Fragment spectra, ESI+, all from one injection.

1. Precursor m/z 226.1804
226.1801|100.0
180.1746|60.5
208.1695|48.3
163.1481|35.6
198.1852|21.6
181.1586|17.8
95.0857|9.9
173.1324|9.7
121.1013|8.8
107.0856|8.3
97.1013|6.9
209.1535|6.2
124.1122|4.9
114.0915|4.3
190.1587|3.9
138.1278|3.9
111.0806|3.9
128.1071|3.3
The ion is C13H24NO2+. RT = 3.8 min

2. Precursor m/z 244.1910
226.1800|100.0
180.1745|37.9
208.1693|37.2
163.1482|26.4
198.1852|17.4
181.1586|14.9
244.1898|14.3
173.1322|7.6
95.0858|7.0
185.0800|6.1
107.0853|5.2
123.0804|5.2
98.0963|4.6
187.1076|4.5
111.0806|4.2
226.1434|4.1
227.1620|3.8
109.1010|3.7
Likely formula C13H25NO3 ([M+H]+, ion C13H26NO3+). RT = 3.8 min.
Chance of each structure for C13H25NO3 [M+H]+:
- 13-amino-13-oxotridecanoic acid, NC(=O)CCCCCCCCCCCC(=O)O (in silico) 21%
- not listed 79%

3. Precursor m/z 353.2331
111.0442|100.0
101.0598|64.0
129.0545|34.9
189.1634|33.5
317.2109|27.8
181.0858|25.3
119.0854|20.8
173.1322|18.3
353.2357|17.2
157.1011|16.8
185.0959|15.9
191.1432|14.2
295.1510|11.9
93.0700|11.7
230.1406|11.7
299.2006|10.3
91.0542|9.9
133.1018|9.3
Fragments: 317.2109 C20H29O3+, 189.1634 C14H21+, 181.0858 C10H13O3+, 129.0545 C6H9O3+, 111.0442 C6H7O2+, 101.0598 C5H9O2+. Ion formula probably C20H33O5+. RT = 3.9 min

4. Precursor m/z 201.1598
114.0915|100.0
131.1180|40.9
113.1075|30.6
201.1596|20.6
Likely formula C10H20N2O2 ([M+H]+, ion C10H21N2O2+). RT = 3.9 min

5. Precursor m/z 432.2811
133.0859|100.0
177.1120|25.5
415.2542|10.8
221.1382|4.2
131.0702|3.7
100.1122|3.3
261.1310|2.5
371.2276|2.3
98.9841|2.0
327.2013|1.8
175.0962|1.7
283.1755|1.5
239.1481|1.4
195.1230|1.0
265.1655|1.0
Nonaethylene glycol, OCCOCCOCCOCCOCCOCCOCCOCCOCCO or a close isomer (C18H38O10, [M+NH4]+). RT = 3.9 min.
Chance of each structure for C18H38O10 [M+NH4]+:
- Nonaethylene glycol, OCCOCCOCCOCCOCCOCCOCCOCCOCCO 46%
- not listed 54%

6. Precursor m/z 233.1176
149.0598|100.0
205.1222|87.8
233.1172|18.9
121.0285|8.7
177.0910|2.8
The ion is C14H17O3+. Likely class: Organooxygen compounds. RT = 4.0 min

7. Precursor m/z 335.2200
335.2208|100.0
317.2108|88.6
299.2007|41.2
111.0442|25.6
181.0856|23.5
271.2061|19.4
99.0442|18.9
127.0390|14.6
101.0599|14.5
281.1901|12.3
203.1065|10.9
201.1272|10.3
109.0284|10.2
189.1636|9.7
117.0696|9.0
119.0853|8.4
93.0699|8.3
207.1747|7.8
The ion is C20H31O4+. RT = 4.0 min

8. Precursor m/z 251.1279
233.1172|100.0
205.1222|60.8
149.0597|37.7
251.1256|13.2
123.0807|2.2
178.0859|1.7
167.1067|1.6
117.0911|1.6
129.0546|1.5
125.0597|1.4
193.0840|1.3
Likely formula C14H18O4 ([M+H]+, ion C14H19O4+). Likely class: Organooxygen compounds. RT = 4.1 min.
Chance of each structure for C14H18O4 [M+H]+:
- 5-(4-ethoxyphenyl)-3-methyl-5-oxopentanoic acid, CCOc1ccc(C(=O)CC(C)CC(=O)O)cc1 22%
- 6-(4-ethoxyphenyl)-6-oxohexanoic acid, CCOc1ccc(C(=O)CCCCC(=O)O)cc1 17%
- not listed 61%

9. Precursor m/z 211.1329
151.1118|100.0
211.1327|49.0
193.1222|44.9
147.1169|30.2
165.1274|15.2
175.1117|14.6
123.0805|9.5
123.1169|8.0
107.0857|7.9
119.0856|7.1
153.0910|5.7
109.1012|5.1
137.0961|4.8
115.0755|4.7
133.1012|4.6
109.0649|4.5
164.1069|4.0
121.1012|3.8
Likely formula C12H18O3 ([M+H]+, ion C12H19O3+). RT = 4.4 min

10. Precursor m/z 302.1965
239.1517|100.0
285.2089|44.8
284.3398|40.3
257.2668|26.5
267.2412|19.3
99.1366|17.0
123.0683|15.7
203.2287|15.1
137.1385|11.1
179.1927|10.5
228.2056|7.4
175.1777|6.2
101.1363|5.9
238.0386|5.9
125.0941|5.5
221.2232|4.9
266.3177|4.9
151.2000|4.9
No confident match or formula. RT = 4.4 min

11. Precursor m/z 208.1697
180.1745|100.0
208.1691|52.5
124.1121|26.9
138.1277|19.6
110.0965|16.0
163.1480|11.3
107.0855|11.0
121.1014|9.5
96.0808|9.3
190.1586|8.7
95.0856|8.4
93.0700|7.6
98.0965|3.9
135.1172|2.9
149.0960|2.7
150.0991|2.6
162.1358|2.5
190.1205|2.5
The ion is C13H22NO+. RT = 5.1 min

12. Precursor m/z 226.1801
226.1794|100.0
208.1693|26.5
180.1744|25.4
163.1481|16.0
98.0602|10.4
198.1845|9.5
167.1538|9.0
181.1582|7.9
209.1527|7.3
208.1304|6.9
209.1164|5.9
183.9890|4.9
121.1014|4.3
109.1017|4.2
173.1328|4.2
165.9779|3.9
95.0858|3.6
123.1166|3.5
The ion is C13H24NO2+. RT = 5.2 min

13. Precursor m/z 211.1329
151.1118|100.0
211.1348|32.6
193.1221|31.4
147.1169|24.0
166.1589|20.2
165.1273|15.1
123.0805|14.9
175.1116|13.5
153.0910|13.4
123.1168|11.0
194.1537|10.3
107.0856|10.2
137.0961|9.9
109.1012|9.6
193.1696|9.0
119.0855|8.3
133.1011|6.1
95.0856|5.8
Main product ions: 193.1221 C12H17O2+, 151.1118 C10H15O+, 147.1169 C11H15+. Likely formula C12H18O3 ([M+H]+, ion C12H19O3+). RT = 5.4 min

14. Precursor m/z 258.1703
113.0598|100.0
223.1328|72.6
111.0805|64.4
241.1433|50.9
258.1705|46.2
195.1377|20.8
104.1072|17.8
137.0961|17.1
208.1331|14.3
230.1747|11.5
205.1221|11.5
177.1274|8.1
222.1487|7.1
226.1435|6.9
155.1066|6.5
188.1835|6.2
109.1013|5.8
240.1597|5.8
The ion is C13H24NO4+. RT = 5.6 min

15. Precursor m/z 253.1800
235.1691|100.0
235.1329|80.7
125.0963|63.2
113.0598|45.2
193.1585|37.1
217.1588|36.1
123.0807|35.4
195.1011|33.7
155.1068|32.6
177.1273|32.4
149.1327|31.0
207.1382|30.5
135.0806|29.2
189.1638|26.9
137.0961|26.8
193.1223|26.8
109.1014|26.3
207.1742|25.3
Peaks explained: 235.1691 C15H23O2+, 193.1585 C13H21O+, 125.0963 C8H13O+, 113.0598 C6H9O2+. Likely formula C15H24O3 ([M+H]+, ion C15H25O3+). RT = 5.7 min

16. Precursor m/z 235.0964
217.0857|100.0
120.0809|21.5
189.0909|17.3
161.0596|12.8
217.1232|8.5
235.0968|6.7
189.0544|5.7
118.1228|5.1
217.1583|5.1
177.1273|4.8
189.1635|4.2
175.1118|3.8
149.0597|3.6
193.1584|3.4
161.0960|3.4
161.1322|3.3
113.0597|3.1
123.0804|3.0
Fragments: 217.0857 C13H13O3+, 189.0909 C12H13O2+, 189.0544 C11H9O3+, 161.0596 C10H9O2+. Formula C13H14O4 ([M+H]+), rings plus double bonds: 7. No structure assigned. RT = 6.0 min

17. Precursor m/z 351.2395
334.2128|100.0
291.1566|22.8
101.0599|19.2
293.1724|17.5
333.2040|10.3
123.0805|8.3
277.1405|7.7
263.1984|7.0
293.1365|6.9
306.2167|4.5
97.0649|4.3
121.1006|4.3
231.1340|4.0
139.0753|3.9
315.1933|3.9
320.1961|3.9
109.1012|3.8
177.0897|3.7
C18H31N4O3+ fits the precursor and fragments; [M+H]+ of C18H30N4O3. Structure not assigned. RT = 6.0 min

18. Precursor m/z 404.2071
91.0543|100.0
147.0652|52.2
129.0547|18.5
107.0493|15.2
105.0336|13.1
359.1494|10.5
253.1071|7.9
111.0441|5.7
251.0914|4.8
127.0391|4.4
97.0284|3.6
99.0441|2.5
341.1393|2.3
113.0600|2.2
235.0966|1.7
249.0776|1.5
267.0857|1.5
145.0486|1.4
The ion is C22H30NO6+. RT = 6.1 min

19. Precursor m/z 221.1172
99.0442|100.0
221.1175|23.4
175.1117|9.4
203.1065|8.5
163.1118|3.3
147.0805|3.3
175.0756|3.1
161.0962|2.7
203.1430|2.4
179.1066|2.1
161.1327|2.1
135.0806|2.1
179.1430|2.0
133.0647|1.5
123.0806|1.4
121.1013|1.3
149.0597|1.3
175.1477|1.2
The ion is C13H17O3+. RT = 6.1 min

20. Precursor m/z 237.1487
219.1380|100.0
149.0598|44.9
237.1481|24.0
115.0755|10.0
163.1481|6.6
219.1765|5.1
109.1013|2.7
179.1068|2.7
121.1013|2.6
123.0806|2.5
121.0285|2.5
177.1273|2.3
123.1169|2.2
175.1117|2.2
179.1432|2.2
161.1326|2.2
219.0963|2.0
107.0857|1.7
Fragment formulas: 219.1380 C14H19O2+, 163.1481 C12H19+, 149.0598 C9H9O2+, 115.0755 C6H11O2+. The ion is C14H21O3+. Likely class: Organooxygen compounds. RT = 6.2 min

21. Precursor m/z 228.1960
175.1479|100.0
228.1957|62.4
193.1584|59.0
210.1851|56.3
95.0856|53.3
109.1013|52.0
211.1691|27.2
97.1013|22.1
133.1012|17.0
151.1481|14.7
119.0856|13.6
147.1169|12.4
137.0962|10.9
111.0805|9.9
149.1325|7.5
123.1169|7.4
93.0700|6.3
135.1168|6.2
The ion is C13H26NO2+. RT = 6.9 min

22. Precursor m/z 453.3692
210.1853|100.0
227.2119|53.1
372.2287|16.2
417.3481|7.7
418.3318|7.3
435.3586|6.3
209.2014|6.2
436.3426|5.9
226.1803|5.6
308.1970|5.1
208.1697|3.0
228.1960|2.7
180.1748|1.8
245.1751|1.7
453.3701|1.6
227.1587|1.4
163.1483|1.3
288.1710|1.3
Peaks explained: 227.2119 C13H27N2O+, 210.1853 C13H24NO+. Ion formula probably C26H49N2O4+. RT = 6.9 min

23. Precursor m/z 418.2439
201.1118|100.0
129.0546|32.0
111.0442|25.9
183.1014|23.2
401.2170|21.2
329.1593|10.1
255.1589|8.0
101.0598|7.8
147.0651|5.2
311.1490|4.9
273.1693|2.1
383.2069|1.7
Fragments: 401.2170 C20H33O8+, 329.1593 C16H25O7+, 201.1118 C10H17O4+, 183.1014 C10H15O3+, 129.0546 C6H9O3+, 111.0442 C6H7O2+. The ion is C20H36NO8+. RT = 7.2 min

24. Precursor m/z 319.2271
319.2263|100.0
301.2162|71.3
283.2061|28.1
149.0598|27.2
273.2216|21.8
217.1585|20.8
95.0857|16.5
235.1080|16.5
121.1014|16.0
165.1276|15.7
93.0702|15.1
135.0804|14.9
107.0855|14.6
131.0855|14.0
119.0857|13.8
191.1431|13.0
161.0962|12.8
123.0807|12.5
The ion is C20H31O3+. RT = 7.2 min

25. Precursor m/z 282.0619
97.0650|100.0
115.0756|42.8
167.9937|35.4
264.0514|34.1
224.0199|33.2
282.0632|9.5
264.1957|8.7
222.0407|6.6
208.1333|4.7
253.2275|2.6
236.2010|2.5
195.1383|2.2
Main product ions: 264.0514 C13H14NOS2+, 167.9937 C7H6NS2+, 115.0756 C6H11O2+, 97.0650 C6H9O+. Likely formula C13H15NO2S2 ([M+H]+, ion C13H16NO2S2+). RT = 7.2 min.
Chance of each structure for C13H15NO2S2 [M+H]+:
- CC(=O)CC(O)CCSc1nc2ccccc2s1 (in silico) 7%
- CC(=O)CC(C)(O)CSc1nc2ccccc2s1 (in silico) 5%
- not listed 88%

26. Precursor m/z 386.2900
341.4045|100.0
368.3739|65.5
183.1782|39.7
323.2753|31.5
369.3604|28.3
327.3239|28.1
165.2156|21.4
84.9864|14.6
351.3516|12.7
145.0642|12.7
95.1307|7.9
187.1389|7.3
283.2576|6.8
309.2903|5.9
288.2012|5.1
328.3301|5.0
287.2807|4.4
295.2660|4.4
Unassigned. RT = 7.3 min

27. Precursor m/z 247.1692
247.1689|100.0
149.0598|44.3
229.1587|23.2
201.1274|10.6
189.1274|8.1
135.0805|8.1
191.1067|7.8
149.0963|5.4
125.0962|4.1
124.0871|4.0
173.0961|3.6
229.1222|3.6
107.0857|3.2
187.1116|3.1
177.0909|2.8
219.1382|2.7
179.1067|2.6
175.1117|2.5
Fragments: 229.1587 C16H21O+, 149.0598 C9H9O2+. The ion is C16H23O2+. RT = 8.0 min

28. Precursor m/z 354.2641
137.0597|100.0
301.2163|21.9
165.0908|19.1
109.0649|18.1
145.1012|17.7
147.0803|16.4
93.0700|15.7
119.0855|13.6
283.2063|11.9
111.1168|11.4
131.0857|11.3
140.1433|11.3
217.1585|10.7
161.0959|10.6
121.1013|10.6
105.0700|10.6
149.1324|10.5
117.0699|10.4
Fragment formulas: 301.2163 C20H29O2+, 165.0908 C10H13O2+, 137.0597 C8H9O2+, 109.0649 C7H9O+. Ion formula probably C20H36NO4+. RT = 8.1 min

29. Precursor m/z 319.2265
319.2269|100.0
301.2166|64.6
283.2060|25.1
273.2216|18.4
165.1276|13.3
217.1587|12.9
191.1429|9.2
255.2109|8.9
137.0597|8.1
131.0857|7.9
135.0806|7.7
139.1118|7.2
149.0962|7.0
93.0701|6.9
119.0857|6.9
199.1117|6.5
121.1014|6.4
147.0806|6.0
The ion is C20H31O3+. RT = 8.2 min

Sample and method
Organism or sample type: Mus musculus; MERS coronavirus
Acquired on: LTQ Orbitrap Velos
Method: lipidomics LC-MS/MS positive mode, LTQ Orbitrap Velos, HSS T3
Material: lung
Time: day 7
Treatment: icMERS-CoV MA1 infection, 5x10^6 pfu
Strain: C57BL/6J-hDPP4
Dose: 5x10^6 pfu
Study: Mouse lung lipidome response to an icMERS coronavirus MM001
